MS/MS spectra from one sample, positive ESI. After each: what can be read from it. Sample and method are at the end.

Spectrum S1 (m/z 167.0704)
125.060:999[C7H9O2+] 84.960:723 102.970:168 167.070:167[precursor] 120.981:86 57.034:59[C3H5O+] 123.080:51[C8H11O+] 120.081:45 126.063:45 95.049:44[C6H7O+] 143.997:41 93.070:41[C7H9+] 56.965:40 149.060:37 121.065:36 95.086:33
Assignment: Composition C9H11O3+; not identified further. Estimated probability 1.00. RT 38 s.

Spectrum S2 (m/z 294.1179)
138.055:999[C7H8NO2+] 126.055:304[C6H8NO2+] 144.066:224[C6H10NO3+] 168.066:219[C8H10NO3+] 186.076:176[C8H12NO4+] 276.108:93[C11H18NO7+] 276.144:91 84.045:86[C4H6NO+] 86.096:84 230.139:70 258.133:59 132.102:55 98.060:51[C5H8NO+] 96.044:40[C5H6NO+] 139.059:37
Assignment: N-Acetylmuramic Acid, C11H19NO8, [M+H]+, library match (level 2). SMILES C(C)(=O)NC1C(O)OC(CO)C(O)C1OC(C)C(=O)O. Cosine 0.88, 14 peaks. RT 23 s.

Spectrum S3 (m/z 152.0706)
152.071:999[precursor] 134.060:247[C8H8NO+] 84.015:214 79.054:161[C6H7+] 56.965:159 111.044:140[C6H7O2+] 109.065:136[C7H9O+] 107.049:130[C7H7O+] 93.020:127[C5H3NO+•] 95.049:123[C6H7O+] 125.060:108[C7H9O2+] 57.034:100[C3H5O+] 105.070:96 81.070:86[C6H9+] 124.076:82[C7H10NO+] 67.055:78[C5H7+] 95.086:78 128.019:74 93.070:72[C7H9+] 123.080:70 108.081:68[C7H10N+] 97.065:65[C6H9O+] 128.986:64 135.045:61[C8H7O2+] 81.034:61[C5H5O+] 89.060:59 83.049:59[C5H7O+] 100.024:55
Assignment: Composition C8H10NO2+; not identified further. Estimated probability 1.00. RT 31 s.

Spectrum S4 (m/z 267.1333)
120.081:999[C8H10N+] 267.134:139[precursor] 206.118:104[C12H16NO2+] 87.044:81[C4H7O2+] 224.128:65[C12H18NO3+] 111.044:61[C6H7O2+] 89.060:45[C4H9O2+] 249.124:45[C13H17N2O3+] 130.050:44[C5H8NO3+] 121.084:41 133.065:39 136.076:38 73.029:36 166.086:36 57.034:35 136.062:35 85.076:34 182.118:34 86.060:34 165.055:33 95.049:32 157.050:31 129.054:31
Assignment: Ion C13H19N2O4+, likely [M+H]+ of C13H18N2O4; structure open. Estimated probability 0.97. RT 30 s.

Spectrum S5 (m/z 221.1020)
101.060:999[C5H9O2+] 111.044:864[C6H7O2+] 129.055:704[C6H9O3+] 203.091:453[C9H15O5+] 147.065:313[C6H11O4+] 83.049:253[C5H7O+] 55.055:230[C4H7+] 57.034:82[C3H5O+] 113.060:50[C6H9O2+] 67.054:40[C5H7+] 123.080:39 59.050:35
Assignment: Composition C9H17O6+; not identified further. Estimated probability 1.00. RT 57 s.

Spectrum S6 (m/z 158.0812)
112.076:999[C6H10NO+] 87.044:467[C4H7O2+] 158.081:454[precursor] 72.045:251[C3H6NO+] 140.071:209[C7H10NO2+] 69.034:186[C4H5O+] 84.081:174[C5H10N+] 125.003:124 94.065:92[C6H8N+] 69.070:64[C5H9+] 128.951:54 55.935:52 97.008:50 106.992:47 146.961:39 122.060:36 113.079:34 97.065:33
Assignment: Composition C7H12NO3+; not identified further. Estimated probability 0.94. RT 28 s.

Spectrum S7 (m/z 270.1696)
194.118:999[C11H16NO2+] 270.170:584[precursor] 108.081:205[C7H10N+] 87.044:146[C4H7O2+] 226.144:144[C12H20NO3+] 166.086:143[C9H12NO2+] 238.144:132[C13H20NO3+] 184.097:66[C9H14NO3+] 195.121:65 196.133:60[C11H18NO2+] 198.112:46[C10H16NO3+] 227.103:40 116.071:39 180.102:31
Assignment: Composition C14H24NO4+; not identified further. Estimated probability 0.99. RT 42 s.

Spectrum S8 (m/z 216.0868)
84.045:999[C4H6NO+] 216.087:418[precursor] 138.055:399[C7H8NO2+] 110.060:306[C6H8NO+] 152.071:273[C8H10NO2+] 156.066:257[C7H10NO3+] 170.081:234[C8H12NO3+] 184.061:215[C8H10NO4+] 82.065:211[C5H8N+] 128.071:201[C6H10NO2+] 145.050:200[C6H9O4+] 101.060:127[C5H9O2+] 142.086:84[C7H12NO2+] 116.071:78[C5H10NO2+] 85.029:60[C4H5O2+] 172.060:41[C7H10NO4+] 97.065:40 59.050:35 99.044:33 109.065:33 70.065:31 126.055:30
Assignment: Composition C9H14NO5+; not identified further. Estimated probability 1.00. RT 43 s.

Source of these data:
Source given for the study: environmental samples
MS platform: Q Exactive
Study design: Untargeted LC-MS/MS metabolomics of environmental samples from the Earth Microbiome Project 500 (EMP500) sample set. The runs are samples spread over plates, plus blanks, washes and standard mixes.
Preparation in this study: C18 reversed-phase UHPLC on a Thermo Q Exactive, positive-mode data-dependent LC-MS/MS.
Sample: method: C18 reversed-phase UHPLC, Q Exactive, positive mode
Data set: EMP 500 Metabolomics
Keywords: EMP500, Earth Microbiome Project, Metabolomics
